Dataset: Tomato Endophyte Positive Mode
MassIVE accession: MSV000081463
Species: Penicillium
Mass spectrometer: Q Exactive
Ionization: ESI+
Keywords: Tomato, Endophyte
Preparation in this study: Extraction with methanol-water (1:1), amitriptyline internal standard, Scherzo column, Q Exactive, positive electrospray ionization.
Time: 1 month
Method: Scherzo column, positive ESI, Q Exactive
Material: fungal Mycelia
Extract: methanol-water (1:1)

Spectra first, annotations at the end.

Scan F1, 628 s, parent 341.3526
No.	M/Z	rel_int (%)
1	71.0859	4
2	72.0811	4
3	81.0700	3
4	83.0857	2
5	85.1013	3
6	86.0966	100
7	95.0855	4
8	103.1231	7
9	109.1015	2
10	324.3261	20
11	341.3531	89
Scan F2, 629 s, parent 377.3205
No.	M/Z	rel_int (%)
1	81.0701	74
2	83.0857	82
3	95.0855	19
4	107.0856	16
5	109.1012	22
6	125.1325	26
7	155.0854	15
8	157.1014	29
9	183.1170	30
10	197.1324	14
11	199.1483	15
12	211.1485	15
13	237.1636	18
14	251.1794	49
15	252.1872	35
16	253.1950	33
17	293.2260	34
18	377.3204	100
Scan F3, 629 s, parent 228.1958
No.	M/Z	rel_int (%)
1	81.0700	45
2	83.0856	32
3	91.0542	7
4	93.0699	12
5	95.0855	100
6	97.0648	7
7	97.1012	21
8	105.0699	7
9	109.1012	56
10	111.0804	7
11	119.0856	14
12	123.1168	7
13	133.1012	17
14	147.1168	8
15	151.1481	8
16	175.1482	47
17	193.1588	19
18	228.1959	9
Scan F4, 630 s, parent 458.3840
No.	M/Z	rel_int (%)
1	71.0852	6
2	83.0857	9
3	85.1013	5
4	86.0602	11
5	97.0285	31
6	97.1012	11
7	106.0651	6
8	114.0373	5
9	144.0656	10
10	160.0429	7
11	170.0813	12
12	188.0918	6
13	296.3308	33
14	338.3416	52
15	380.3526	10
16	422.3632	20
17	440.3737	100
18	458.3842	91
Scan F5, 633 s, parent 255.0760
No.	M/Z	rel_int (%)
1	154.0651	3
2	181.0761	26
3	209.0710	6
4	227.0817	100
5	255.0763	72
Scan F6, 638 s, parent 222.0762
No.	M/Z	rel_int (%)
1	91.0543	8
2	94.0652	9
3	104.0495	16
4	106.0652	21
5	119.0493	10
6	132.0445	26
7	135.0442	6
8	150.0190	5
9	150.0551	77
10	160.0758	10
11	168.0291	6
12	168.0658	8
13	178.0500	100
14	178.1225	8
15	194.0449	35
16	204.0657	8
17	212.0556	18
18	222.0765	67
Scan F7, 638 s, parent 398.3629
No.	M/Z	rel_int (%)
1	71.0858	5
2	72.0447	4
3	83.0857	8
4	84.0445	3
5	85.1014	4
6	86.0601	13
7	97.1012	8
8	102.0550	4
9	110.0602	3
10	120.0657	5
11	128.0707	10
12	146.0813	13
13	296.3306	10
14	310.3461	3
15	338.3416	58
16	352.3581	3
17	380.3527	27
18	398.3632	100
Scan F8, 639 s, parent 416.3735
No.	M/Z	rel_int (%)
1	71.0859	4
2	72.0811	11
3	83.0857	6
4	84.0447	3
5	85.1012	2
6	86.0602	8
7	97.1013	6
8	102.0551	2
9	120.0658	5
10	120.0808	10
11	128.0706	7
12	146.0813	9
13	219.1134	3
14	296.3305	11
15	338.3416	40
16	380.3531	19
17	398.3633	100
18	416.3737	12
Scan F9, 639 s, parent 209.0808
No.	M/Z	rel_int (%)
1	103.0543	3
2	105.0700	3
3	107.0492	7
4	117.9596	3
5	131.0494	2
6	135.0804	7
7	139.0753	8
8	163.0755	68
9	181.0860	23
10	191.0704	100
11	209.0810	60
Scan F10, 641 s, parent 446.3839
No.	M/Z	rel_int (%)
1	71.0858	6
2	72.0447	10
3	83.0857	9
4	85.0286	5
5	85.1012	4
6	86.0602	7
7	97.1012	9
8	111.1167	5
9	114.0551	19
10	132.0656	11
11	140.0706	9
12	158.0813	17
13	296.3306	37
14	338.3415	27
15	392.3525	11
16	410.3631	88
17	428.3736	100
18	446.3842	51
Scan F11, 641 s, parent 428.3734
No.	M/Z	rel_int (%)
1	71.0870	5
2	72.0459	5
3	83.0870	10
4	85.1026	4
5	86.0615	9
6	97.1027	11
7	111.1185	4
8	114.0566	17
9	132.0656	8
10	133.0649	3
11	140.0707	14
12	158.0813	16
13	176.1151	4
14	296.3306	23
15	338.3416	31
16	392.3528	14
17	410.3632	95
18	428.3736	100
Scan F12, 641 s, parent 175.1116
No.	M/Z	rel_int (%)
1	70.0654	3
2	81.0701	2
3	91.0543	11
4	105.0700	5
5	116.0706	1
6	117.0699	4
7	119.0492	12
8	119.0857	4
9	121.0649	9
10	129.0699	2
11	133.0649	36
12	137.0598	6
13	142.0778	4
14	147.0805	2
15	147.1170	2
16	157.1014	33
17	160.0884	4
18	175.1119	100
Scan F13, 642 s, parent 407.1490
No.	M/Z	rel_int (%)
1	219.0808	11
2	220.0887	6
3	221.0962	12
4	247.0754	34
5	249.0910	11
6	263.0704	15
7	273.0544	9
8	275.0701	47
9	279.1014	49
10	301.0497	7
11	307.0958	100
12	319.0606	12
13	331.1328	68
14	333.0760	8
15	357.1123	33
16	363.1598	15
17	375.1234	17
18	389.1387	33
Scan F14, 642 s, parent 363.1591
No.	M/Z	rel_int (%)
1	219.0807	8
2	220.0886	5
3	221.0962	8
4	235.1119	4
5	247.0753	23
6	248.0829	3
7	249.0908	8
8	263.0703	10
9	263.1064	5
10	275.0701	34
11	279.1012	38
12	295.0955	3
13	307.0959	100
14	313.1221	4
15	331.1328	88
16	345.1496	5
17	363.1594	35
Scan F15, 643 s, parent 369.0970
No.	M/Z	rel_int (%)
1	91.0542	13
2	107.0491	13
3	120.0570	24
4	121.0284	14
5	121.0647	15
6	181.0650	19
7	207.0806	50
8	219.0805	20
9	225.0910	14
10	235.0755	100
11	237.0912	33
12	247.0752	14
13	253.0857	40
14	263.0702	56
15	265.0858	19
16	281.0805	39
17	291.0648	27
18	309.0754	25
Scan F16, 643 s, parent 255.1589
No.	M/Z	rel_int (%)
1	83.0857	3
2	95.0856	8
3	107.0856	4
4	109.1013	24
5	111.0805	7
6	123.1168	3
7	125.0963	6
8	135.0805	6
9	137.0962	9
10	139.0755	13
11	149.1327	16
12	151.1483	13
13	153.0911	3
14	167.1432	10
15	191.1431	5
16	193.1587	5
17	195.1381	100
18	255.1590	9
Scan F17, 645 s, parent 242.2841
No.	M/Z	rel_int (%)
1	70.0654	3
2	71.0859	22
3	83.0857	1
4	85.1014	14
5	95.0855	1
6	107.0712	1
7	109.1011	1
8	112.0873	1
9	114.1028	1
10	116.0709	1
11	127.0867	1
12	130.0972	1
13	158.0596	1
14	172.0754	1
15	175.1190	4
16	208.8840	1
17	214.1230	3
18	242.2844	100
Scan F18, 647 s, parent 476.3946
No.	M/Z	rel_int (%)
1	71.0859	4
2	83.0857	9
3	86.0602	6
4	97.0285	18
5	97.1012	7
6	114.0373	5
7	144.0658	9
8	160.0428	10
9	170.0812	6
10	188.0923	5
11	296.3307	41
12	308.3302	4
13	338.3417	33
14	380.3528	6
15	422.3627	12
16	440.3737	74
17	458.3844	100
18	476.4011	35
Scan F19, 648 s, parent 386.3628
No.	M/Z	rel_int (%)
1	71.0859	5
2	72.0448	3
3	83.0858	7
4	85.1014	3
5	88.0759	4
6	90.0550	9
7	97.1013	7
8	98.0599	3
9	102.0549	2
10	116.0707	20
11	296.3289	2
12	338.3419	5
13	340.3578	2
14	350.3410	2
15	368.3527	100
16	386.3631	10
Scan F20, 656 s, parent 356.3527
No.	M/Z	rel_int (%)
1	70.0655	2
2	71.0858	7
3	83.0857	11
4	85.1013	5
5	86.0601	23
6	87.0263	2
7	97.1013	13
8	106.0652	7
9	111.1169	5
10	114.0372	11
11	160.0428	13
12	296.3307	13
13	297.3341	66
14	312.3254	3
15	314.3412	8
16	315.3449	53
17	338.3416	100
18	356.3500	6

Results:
F1 (341.3526): Likely formula C21H44N2O ([M+H]+, ion C21H45N2O+). Class: Fatty Acyls.
Possible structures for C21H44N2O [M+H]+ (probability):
11% N-(5-aminopentyl)hexadecanamide, CCCCCCCCCCCCCCCC(=O)NCCCCCN (in silico)
89% something else
F2 (377.3205): Ion formula C28H41+; adduct and structure open. Class: Steroids and steroid derivatives.
Possible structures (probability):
10% CC(C)C(C)C=CC(C)C1CCC2C3=CC=C4C=CCCC4(C)C3=CCC21C as [M+H]+
3% 1alpha-hydroxyvitamin D2, C=C1C(=CC=C2CCCC3(C)C2CCC3C(C)C=CC(C)C(C)C)CC(O)CC1O as [M+H-2H2O]+
87% something else
F3 (228.1958): Assigned ions: 175.1482 C13H19+, 109.1012 C8H13+, 97.1012 C7H13+, 95.0855 C7H11+, 83.0856 C6H11+, 81.0700 C6H9+. Ion formula C13H26NO2+; adduct and structure open. Class: Fatty Acyls. (p = 1.00)
F4 (458.3840): Main product ions: 440.3737 C26H50NO4+, 422.3632 C26H48NO3+, 338.3416 C22H44NO+, 296.3308 C20H42N+, 170.0813 C8H12NO3+, 97.0285 C5H5O2+. Ion formula C26H52NO5+; adduct and structure open. (p = 0.99)
F5 (255.0760): Likely formula C14H10N2O3 ([M+H]+, ion C14H11N2O3+).
Possible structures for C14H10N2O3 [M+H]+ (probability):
15% 9H-Pyrido(3,4-b)indole-3-carboxylic acid, 1-acetyl-, CC(=O)c1nc(C(=O)O)cc2c1[nH]c1ccccc12
5% O=C(O)c1cc2c([nH]c3ccccc32)c(C=CO)n1 (in silico)
3% 5-methyl-4-oxo-1H-1,10-phenanthroline-2-carboxylic acid, Cc1cc2cccnc2c2[nH]c(C(=O)O)cc(=O)c12
77% something else
F6 (222.0762): Ion formula C11H12NO4+; adduct and structure open. (p = 0.99)
F7 (398.3629): Ion formula C24H48NO3+; adduct and structure open. (p = 0.99) Co-elutes with F8, which gives this ion as a fragment: possibly formed in the source.
F8 (416.3735): Likely formula C24H49NO4 ([M+H]+, ion C24H50NO4+).
F9 (209.0808): Fragments: 191.0704 C11H11O3+, 163.0755 C10H11O2+. Likely formula C11H12O4 ([M+H]+, ion C11H13O4+). (p = 0.98).
Possible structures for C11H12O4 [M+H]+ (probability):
21% 8-hydroxy-6-methoxy-7-methyl-3,4-dihydroisochromen-1-one, COc1cc2c(c(O)c1C)C(=O)OCC2
9% 8-hydroxy-6-methoxy-5-methyl-3,4-dihydroisochromen-1-one, COc1cc(O)c2c(c1C)CCOC2=O
3% 3-hydroxy-6-methoxy-4,5-dimethylphthalaldehyde, COc1c(C)c(C)c(O)c(C=O)c1C=O
67% something else
F10 (446.3839): Assigned ions: 428.3736 C25H50NO4+, 410.3631 C25H48NO3+, 296.3306 C20H42N+. Likely formula C25H51NO5 ([M+H]+, ion C25H52NO5+). (p = 0.78)
F11 (428.3734): Ion formula C25H50NO4+; adduct and structure open. Co-elutes with F10, which gives this ion as a fragment: possibly formed in the source.
F12 (175.1116): Ion formula C12H15O+; adduct and structure open.
F13 (407.1490): Fragment formulas: 357.1123 C23H17O4+, 331.1328 C22H19O3+, 307.0958 C19H15O4+, 279.1014 C18H15O3+, 275.0701 C18H11O3+, 247.0754 C17H11O2+. Likely formula C24H22O6 ([M+H]+, ion C24H23O6+). (p = 0.83).
Possible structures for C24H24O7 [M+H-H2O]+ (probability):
12% Butyrolactone I, COC(=O)C1(Cc2ccc(O)c(CC=C(C)C)c2)OC(=O)C(O)=C1c1ccc(O)cc1
88% something else
F14 (363.1591): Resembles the [M+H-H2O]+ spectrum of Butyrolactone I (COC(=O)C1(Cc2ccc(O)c(CC=C(C)C)c2)OC(=O)C(O)=C1c1ccc(O)cc1, m/z 407.1489); the precursor differs by -CO2. Ion formula C23H23O4+. Treat the relationship as a lead only.
F15 (369.0970): Ion formula C20H17O7+; adduct and structure open.
F16 (255.1589): Main product ions: 195.1381 C12H19O2+, 109.1013 C8H13+. Ion formula C14H23O4+; adduct and structure open. (p = 0.99)
F17 (242.2841): Ion formula C16H36N+; adduct and structure open. Class: Organonitrogen compounds. (p = 1.00)
F18 (476.3946): Fragment formulas: 458.3844 C26H52NO5+, 440.3737 C26H50NO4+, 338.3417 C22H44NO+, 296.3307 C20H42N+. Likely formula C26H53NO6 ([M+H]+, ion C26H54NO6+). (p = 0.98).
Possible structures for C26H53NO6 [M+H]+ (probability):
10% CCCCCCCCCCCCCCCCCC(O)C(C)NC(C=O)C(O)C(O)C(O)CO (in silico)
4% CCCCCCCCCCCCCCCCCCC(O)CNC(C=O)C(O)C(O)C(O)CO (in silico)
86% something else
F19 (386.3628): Likely formula C23H47NO3 ([M+H]+, ion C23H48NO3+). Class: Carboxylic acids and derivatives. (p = 0.97)
F20 (356.3527): Ion formula C22H46NO2+; adduct and structure open.
